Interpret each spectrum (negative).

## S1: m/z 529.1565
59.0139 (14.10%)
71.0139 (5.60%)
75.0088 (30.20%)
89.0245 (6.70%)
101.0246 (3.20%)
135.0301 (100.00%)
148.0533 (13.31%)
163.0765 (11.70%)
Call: Ion formula probably C23H29O14-. Confidence 0.79. CE 27.5.
Peak formulas, by exact mass: 59.0139 = C2H3O2-; 71.0139 = C3H3O2-; 75.0088 = C2H3O3-; 89.0245 = C3H5O3-; 135.0301 = C4H7O5-; 148.0533 = C9H8O2-•; 163.0765 = C10H11O2-

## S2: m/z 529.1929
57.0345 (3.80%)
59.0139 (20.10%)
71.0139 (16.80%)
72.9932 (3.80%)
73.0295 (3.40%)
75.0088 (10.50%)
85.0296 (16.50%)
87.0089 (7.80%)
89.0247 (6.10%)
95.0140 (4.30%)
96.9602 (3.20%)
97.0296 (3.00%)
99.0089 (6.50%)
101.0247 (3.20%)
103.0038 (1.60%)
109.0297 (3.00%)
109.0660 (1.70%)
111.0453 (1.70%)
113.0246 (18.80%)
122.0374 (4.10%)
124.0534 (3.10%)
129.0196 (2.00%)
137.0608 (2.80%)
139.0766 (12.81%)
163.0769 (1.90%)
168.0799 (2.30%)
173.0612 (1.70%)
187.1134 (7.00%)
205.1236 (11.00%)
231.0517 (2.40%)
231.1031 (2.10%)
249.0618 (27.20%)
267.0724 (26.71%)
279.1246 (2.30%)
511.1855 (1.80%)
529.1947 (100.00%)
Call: Ion C24H33O13-, likely [M-H]- of C24H34O13; structure open. Confidence 0.98. CE 27.5.
Peak formulas, by exact mass: 57.0345 = C3H5O-; 59.0139 = C2H3O2-; 71.0139 = C3H3O2-; 72.9932 = C2HO3-; 73.0295 = C3H5O2-; 75.0088 = C2H3O3-; 85.0296 = C4H5O2-; 87.0089 = C3H3O3-; 89.0247 = C3H5O3-; 95.0140 = C5H3O2-; 97.0296 = C5H5O2-; 99.0089 = C4H3O3-; 101.0247 = C4H5O3-; 103.0038 = C3H3O4-; 109.0297 = C6H5O2-; 109.0660 = C7H9O-; 111.0453 = C6H7O2-; 113.0246 = C5H5O3-; 122.0374 = C7H6O2-•; 124.0534 = C7H8O2-•; 129.0196 = C5H5O4-; 137.0608 = C8H9O2-; 139.0766 = C8H11O2-; 163.0769 = C10H11O2-; 173.0612 = C11H9O2-; 187.1134 = C13H15O-; 205.1236 = C13H17O2-; 231.0517 = C9H11O7-; 231.1031 = C14H15O3-; 249.0618 = C9H13O8-; 267.0724 = C9H15O9-; 279.1246 = C15H19O5-; 529.1947 = precursor
Candidates for C24H34O13 [M-H]-, with the chance of each: CC(C=CC1(O)C2(C)COC1(C)CC(=O)C2)=CC(=O)OCC(O)COC1OC(C(=O)O)C(O)C(O)C1O (in silico) 0.11; not listed 0.89

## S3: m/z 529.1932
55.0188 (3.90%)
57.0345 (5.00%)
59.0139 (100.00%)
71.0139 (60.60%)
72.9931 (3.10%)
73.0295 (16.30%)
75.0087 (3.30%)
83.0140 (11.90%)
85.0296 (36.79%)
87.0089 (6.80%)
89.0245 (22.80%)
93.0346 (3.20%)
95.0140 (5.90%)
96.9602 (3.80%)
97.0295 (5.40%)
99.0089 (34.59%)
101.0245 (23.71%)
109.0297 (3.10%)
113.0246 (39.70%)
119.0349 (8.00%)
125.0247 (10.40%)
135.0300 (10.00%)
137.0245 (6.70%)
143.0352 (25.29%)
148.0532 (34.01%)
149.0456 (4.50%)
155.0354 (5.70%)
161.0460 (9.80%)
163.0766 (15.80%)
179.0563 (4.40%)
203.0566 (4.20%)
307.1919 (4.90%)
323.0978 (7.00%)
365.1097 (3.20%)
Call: Ion formula C24H33O13-; adduct and structure open. Confidence 0.98. CE 27.5.
Peak formulas, by exact mass: 57.0345 = C3H5O-; 59.0139 = C2H3O2-; 71.0139 = C3H3O2-; 73.0295 = C3H5O2-; 83.0140 = C4H3O2-; 85.0296 = C4H5O2-; 87.0089 = C3H3O3-; 89.0245 = C3H5O3-; 95.0140 = C5H3O2-; 97.0295 = C5H5O2-; 99.0089 = C4H3O3-; 101.0245 = C4H5O3-; 113.0246 = C5H5O3-; 119.0349 = C4H7O4-; 125.0247 = C6H5O3-; 135.0300 = C4H7O5-; 137.0245 = C7H5O3-; 143.0352 = C6H7O4-; 148.0532 = C9H8O2-•; 149.0456 = C5H9O5-; 155.0354 = C7H7O4-; 161.0460 = C6H9O5-; 163.0766 = C10H11O2-; 179.0563 = C6H11O6-; 203.0566 = C8H11O6-; 307.1919 = C18H27O4-

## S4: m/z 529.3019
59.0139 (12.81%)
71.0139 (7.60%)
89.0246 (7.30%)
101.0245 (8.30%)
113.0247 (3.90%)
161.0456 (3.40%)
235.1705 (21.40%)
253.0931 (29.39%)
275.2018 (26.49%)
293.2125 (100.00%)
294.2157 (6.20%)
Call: Ion formula C27H45O10-; adduct and structure open. Likely class: Fatty Acyls. Confidence 0.98. CE 27.5.
Peak formulas, by exact mass: 59.0139 = C2H3O2-; 71.0139 = C3H3O2-; 89.0246 = C3H5O3-; 101.0245 = C4H5O3-; 235.1705 = C15H23O2-; 253.0931 = C9H17O8-; 275.2018 = C18H27O2-; 293.2125 = C18H29O3-

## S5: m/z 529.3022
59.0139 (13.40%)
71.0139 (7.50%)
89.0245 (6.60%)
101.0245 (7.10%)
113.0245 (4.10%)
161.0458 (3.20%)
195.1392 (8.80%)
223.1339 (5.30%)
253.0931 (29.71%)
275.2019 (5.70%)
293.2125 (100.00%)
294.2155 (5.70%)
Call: Ion formula C27H45O10-; adduct and structure open. Confidence 1.00. CE 27.5.
Peak formulas, by exact mass: 59.0139 = C2H3O2-; 71.0139 = C3H3O2-; 89.0245 = C3H5O3-; 101.0245 = C4H5O3-; 113.0245 = C5H5O3-; 195.1392 = C12H19O2-; 223.1339 = C13H19O3-; 253.0931 = C9H17O8-; 275.2019 = C18H27O2-; 293.2125 = C18H29O3-

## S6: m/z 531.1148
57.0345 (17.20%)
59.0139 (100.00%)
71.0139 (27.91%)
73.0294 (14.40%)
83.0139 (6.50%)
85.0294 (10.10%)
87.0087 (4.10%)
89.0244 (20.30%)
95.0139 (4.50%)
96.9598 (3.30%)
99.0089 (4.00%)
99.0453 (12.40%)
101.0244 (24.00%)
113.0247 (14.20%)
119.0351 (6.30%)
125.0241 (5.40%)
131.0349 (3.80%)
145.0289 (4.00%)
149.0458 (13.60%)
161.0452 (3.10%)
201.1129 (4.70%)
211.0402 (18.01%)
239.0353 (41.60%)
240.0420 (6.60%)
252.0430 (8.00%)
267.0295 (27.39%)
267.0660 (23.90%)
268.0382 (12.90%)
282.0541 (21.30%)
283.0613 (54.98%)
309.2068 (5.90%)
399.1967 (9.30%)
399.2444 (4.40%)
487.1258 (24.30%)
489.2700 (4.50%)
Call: Ion formula probably C25H23O13-. Confidence 0.83. CE 27.5.
Peak formulas, by exact mass: 57.0345 = C3H5O-; 59.0139 = C2H3O2-; 71.0139 = C3H3O2-; 73.0294 = C3H5O2-; 83.0139 = C4H3O2-; 85.0294 = C4H5O2-; 87.0087 = C3H3O3-; 89.0244 = C3H5O3-; 95.0139 = C5H3O2-; 99.0089 = C4H3O3-; 99.0453 = C5H7O2-; 101.0244 = C4H5O3-; 113.0247 = C5H5O3-; 119.0351 = C4H7O4-; 125.0241 = C6H5O3-; 145.0289 = C9H5O2-; 149.0458 = C5H9O5-; 211.0402 = C13H7O3-; 267.0660 = C16H11O4-; 268.0382 = C15H8O5-•; 282.0541 = C16H10O5-•; 283.0613 = C16H11O5-; 487.1258 = C24H23O11- (CO2 lost)

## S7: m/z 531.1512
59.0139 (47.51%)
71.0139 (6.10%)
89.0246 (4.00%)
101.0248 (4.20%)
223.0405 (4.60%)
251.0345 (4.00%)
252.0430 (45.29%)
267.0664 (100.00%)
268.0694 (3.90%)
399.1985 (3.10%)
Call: Ion formula C26H27O12-; adduct and structure open. Confidence 0.98. CE 27.5.
Peak formulas, by exact mass: 59.0139 = C2H3O2-; 71.0139 = C3H3O2-; 89.0246 = C3H5O3-; 101.0248 = C4H5O3-; 252.0430 = C15H8O4-•; 267.0664 = C16H11O4-

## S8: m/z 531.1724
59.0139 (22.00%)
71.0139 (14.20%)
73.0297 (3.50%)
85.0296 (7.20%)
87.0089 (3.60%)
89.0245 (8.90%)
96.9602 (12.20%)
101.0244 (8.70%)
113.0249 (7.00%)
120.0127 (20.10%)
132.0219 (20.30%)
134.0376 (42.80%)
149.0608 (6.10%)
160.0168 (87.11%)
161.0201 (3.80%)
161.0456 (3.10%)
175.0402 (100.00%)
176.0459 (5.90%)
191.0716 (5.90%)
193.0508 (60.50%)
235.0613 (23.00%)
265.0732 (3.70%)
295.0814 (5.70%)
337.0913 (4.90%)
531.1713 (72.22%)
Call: Ion C23H31O14-, likely [M-H]- of C23H32O14; structure open. Likely class: Cinnamic acids and derivatives. Confidence 0.99. CE 27.5.
Peak formulas, by exact mass: 59.0139 = C2H3O2-; 71.0139 = C3H3O2-; 85.0296 = C4H5O2-; 89.0245 = C3H5O3-; 101.0244 = C4H5O3-; 113.0249 = C5H5O3-; 134.0376 = C8H6O2-•; 149.0608 = C9H9O2-; 175.0402 = C10H7O3-; 191.0716 = C11H11O3-; 193.0508 = C10H9O4-; 235.0613 = C12H11O5-; 531.1713 = precursor

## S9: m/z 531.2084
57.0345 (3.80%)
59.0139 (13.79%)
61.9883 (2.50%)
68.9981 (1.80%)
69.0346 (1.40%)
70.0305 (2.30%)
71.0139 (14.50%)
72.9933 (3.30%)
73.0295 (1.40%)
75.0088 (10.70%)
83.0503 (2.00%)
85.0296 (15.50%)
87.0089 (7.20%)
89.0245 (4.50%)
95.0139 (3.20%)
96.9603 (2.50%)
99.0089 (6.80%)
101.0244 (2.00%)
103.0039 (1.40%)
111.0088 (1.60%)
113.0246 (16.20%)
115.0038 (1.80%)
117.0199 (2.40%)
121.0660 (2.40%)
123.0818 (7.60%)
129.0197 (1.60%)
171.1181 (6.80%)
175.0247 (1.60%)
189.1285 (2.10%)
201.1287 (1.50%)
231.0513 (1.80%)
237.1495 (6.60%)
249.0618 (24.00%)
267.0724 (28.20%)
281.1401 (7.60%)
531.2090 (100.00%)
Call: Ion formula C24H35O13-; adduct and structure open. Confidence 1.00. CE 27.5.
Peak formulas, by exact mass: 57.0345 = C3H5O-; 59.0139 = C2H3O2-; 68.9981 = C3HO2-; 69.0346 = C4H5O-; 71.0139 = C3H3O2-; 72.9933 = C2HO3-; 73.0295 = C3H5O2-; 75.0088 = C2H3O3-; 83.0503 = C5H7O-; 85.0296 = C4H5O2-; 87.0089 = C3H3O3-; 89.0245 = C3H5O3-; 95.0139 = C5H3O2-; 99.0089 = C4H3O3-; 101.0244 = C4H5O3-; 103.0039 = C3H3O4-; 111.0088 = C5H3O3-; 113.0246 = C5H5O3-; 115.0038 = C4H3O4-; 117.0199 = C4H5O4-; 121.0660 = C8H9O-; 123.0818 = C8H11O-; 129.0197 = C5H5O4-; 171.1181 = C13H15-; 175.0247 = C6H7O6-; 189.1285 = C13H17O-; 201.1287 = C14H17O-; 231.0513 = C9H11O7-; 237.1495 = C14H21O3-; 249.0618 = C9H13O8-; 267.0724 = C9H15O9-; 281.1401 = C15H21O5-; 531.2090 = precursor

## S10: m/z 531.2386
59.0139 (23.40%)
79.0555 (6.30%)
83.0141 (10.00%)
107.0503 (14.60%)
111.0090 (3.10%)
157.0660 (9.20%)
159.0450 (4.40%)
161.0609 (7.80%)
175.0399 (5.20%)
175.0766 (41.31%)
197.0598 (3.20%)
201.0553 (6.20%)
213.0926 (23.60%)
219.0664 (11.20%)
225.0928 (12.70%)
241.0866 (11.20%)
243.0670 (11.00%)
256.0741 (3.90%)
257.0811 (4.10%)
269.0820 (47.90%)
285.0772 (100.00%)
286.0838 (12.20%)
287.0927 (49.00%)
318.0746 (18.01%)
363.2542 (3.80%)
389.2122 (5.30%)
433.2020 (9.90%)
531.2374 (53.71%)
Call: Ion C32H35O7-, likely [M-H]- of C32H36O7; structure open. Confidence 0.98. CE 27.5.
Peak formulas, by exact mass: 59.0139 = C2H3O2-; 79.0555 = C6H7-; 83.0141 = C4H3O2-; 107.0503 = C7H7O-; 157.0660 = C11H9O-; 159.0450 = C10H7O2-; 161.0609 = C10H9O2-; 175.0399 = C10H7O3-; 175.0766 = C11H11O2-; 201.0553 = C12H9O3-; 213.0926 = C14H13O2-; 219.0664 = C12H11O4-; 225.0928 = C15H13O2-; 241.0866 = C15H13O3-; 243.0670 = C14H11O4-; 269.0820 = C16H13O4-; 285.0772 = C16H13O5-; 287.0927 = C16H15O5-; 318.0746 = C16H14O7-•; 389.2122 = C26H29O3-; 433.2020 = C27H29O5- (C5H6O2 lost); 531.2374 = precursor

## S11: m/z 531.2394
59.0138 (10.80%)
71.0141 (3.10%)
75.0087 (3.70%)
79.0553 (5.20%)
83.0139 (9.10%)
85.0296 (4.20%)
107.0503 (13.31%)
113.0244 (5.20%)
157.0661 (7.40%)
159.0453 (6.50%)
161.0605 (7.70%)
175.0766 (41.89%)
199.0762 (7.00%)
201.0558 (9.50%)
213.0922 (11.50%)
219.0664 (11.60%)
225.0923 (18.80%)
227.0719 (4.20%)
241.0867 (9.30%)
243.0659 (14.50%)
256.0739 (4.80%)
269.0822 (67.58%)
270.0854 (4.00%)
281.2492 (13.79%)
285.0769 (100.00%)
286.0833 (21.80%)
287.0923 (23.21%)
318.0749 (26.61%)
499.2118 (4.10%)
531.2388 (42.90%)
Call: Ion C32H35O7-, likely [M-H]- of C32H36O7; structure open. Confidence 0.98. CE 27.5.
Peak formulas, by exact mass: 59.0138 = C2H3O2-; 79.0553 = C6H7-; 83.0139 = C4H3O2-; 85.0296 = C4H5O2-; 107.0503 = C7H7O-; 113.0244 = C5H5O3-; 157.0661 = C11H9O-; 159.0453 = C10H7O2-; 161.0605 = C10H9O2-; 175.0766 = C11H11O2-; 199.0762 = C13H11O2-; 201.0558 = C12H9O3-; 213.0922 = C14H13O2-; 219.0664 = C12H11O4-; 225.0923 = C15H13O2-; 227.0719 = C14H11O3-; 241.0867 = C15H13O3-; 243.0659 = C14H11O4-; 269.0822 = C16H13O4-; 285.0769 = C16H13O5-; 287.0923 = C16H15O5-; 318.0749 = C16H14O7-•; 531.2388 = precursor

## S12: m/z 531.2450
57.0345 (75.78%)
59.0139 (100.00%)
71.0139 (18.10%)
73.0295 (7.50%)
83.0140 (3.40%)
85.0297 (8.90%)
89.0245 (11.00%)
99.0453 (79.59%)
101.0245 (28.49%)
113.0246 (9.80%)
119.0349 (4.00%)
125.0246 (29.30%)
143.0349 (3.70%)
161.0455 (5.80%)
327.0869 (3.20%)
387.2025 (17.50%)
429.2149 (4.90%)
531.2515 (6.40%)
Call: Ion formula C25H39O12-; adduct and structure open. Likely class: Saccharolipids. Confidence 1.00. CE 27.5.
Peak formulas, by exact mass: 57.0345 = C3H5O-; 59.0139 = C2H3O2-; 71.0139 = C3H3O2-; 73.0295 = C3H5O2-; 85.0297 = C4H5O2-; 89.0245 = C3H5O3-; 99.0453 = C5H7O2-; 101.0245 = C4H5O3-; 113.0246 = C5H5O3-; 119.0349 = C4H7O4-; 125.0246 = C6H5O3-; 161.0455 = C6H9O5-; 387.2025 = C19H31O8-; 531.2515 = precursor

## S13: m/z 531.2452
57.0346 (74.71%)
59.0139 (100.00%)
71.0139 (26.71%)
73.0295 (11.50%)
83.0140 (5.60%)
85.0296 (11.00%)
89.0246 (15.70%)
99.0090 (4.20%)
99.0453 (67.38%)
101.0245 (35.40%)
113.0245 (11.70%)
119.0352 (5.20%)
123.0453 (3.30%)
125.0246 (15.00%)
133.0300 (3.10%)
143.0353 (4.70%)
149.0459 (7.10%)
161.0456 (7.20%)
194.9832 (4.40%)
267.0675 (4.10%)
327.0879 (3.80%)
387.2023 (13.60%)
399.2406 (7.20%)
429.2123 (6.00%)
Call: Ion formula C25H39O12-; adduct and structure open. Confidence 1.00. CE 27.5.
Peak formulas, by exact mass: 57.0346 = C3H5O-; 59.0139 = C2H3O2-; 71.0139 = C3H3O2-; 73.0295 = C3H5O2-; 83.0140 = C4H3O2-; 85.0296 = C4H5O2-; 89.0246 = C3H5O3-; 99.0090 = C4H3O3-; 99.0453 = C5H7O2-; 101.0245 = C4H5O3-; 113.0245 = C5H5O3-; 119.0352 = C4H7O4-; 125.0246 = C6H5O3-; 143.0353 = C6H7O4-; 149.0459 = C5H9O5-; 161.0456 = C6H9O5-; 267.0675 = C16H11O4-; 387.2023 = C19H31O8-; 429.2123 = C21H33O9-

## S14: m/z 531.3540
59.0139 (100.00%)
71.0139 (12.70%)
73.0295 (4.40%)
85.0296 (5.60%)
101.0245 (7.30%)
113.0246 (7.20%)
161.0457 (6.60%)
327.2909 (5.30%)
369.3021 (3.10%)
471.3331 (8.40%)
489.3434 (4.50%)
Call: Ion C28H51O9-, likely [M-H]- of C28H52O9; structure open. Confidence 0.98. CE 27.5.
Peak formulas, by exact mass: 59.0139 = C2H3O2-; 71.0139 = C3H3O2-; 73.0295 = C3H5O2-; 85.0296 = C4H5O2-; 101.0245 = C4H5O3-; 113.0246 = C5H5O3-; 161.0457 = C6H9O5-; 327.2909 = C20H39O3-; 471.3331 = C26H47O7- (C2H4O2 lost); 489.3434 = C26H49O8- (C2H2O lost)

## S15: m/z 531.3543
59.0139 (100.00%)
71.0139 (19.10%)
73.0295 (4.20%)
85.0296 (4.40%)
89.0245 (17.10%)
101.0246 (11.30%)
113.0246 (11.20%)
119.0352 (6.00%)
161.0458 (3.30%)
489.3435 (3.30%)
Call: Ion formula C28H51O9-; adduct and structure open. Confidence 0.99. CE 27.5.
Peak formulas, by exact mass: 59.0139 = C2H3O2-; 71.0139 = C3H3O2-; 73.0295 = C3H5O2-; 85.0296 = C4H5O2-; 89.0245 = C3H5O3-; 101.0246 = C4H5O3-; 113.0246 = C5H5O3-; 119.0352 = C4H7O4-

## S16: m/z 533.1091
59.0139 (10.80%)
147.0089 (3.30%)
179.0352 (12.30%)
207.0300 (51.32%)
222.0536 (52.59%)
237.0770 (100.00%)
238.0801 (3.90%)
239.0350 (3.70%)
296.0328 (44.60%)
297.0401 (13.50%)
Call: C28H21O11- fits the precursor and fragments; [M-H]- of C28H22O11. Structure not assigned. CE 27.5.
Peak formulas, by exact mass: 59.0139 = C2H3O2-; 179.0352 = C9H7O4-; 207.0300 = C10H7O5-; 222.0536 = C11H10O5-•; 237.0770 = C12H13O5-; 297.0401 = C16H9O6-

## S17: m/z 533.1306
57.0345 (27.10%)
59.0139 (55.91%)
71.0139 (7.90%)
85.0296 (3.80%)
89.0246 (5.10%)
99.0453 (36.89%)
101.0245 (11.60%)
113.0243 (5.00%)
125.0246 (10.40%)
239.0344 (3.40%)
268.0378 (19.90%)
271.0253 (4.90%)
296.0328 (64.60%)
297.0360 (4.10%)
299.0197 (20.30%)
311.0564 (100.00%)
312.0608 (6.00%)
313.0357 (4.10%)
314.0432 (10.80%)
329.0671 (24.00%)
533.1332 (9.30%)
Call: Ion C25H25O13-, likely [M+CH3COO]- of C23H22O11; structure open. Confidence 0.72. CE 27.5.
Peak formulas, by exact mass: 57.0345 = C3H5O-; 59.0139 = C2H3O2-; 71.0139 = C3H3O2-; 89.0246 = C3H5O3-; 99.0453 = C5H7O2-; 101.0245 = C4H5O3-; 113.0243 = C5H5O3-; 125.0246 = C6H5O3-; 268.0378 = C15H8O5-•; 311.0564 = C17H11O6-; 313.0357 = C16H9O7-; 314.0432 = C16H10O7-•; 329.0671 = C17H13O7-; 533.1332 = precursor

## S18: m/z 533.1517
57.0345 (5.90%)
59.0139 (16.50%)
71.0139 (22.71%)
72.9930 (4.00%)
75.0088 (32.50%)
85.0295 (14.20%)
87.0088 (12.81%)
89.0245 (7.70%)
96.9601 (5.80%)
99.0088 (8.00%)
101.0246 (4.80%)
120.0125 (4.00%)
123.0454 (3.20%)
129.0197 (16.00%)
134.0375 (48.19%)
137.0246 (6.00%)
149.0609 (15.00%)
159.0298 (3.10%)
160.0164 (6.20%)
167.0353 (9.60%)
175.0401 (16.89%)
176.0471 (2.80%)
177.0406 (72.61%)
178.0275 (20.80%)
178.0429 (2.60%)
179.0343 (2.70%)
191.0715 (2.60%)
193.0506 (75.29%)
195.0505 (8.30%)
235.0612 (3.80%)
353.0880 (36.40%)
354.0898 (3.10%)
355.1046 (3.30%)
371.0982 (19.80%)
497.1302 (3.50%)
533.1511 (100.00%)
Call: Ion formula C22H29O15-; adduct and structure open. Confidence 1.00. CE 27.5.
Peak formulas, by exact mass: 57.0345 = C3H5O-; 59.0139 = C2H3O2-; 71.0139 = C3H3O2-; 72.9930 = C2HO3-; 75.0088 = C2H3O3-; 85.0295 = C4H5O2-; 87.0088 = C3H3O3-; 89.0245 = C3H5O3-; 99.0088 = C4H3O3-; 101.0246 = C4H5O3-; 123.0454 = C7H7O2-; 129.0197 = C5H5O4-; 134.0375 = C8H6O2-•; 137.0246 = C7H5O3-; 149.0609 = C9H9O2-; 159.0298 = C6H7O5-; 167.0353 = C8H7O4-; 175.0401 = C10H7O3-; 177.0406 = C6H9O6-; 178.0275 = C9H6O4-•; 193.0506 = C10H9O4-; 195.0505 = C6H11O7-; 235.0612 = C12H11O5-; 353.0880 = C16H17O9-; 355.1046 = C16H19O9-; 371.0982 = C16H19O10-; 497.1302 = C22H25O13- (2 H2O lost); 533.1511 = precursor

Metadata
Species named by the depositors: Amorpha fruticosa
Instrument: Q Exactive
Study: Reference metabolome of Amorpha fruticosa, several tissues, redundant spectra removed
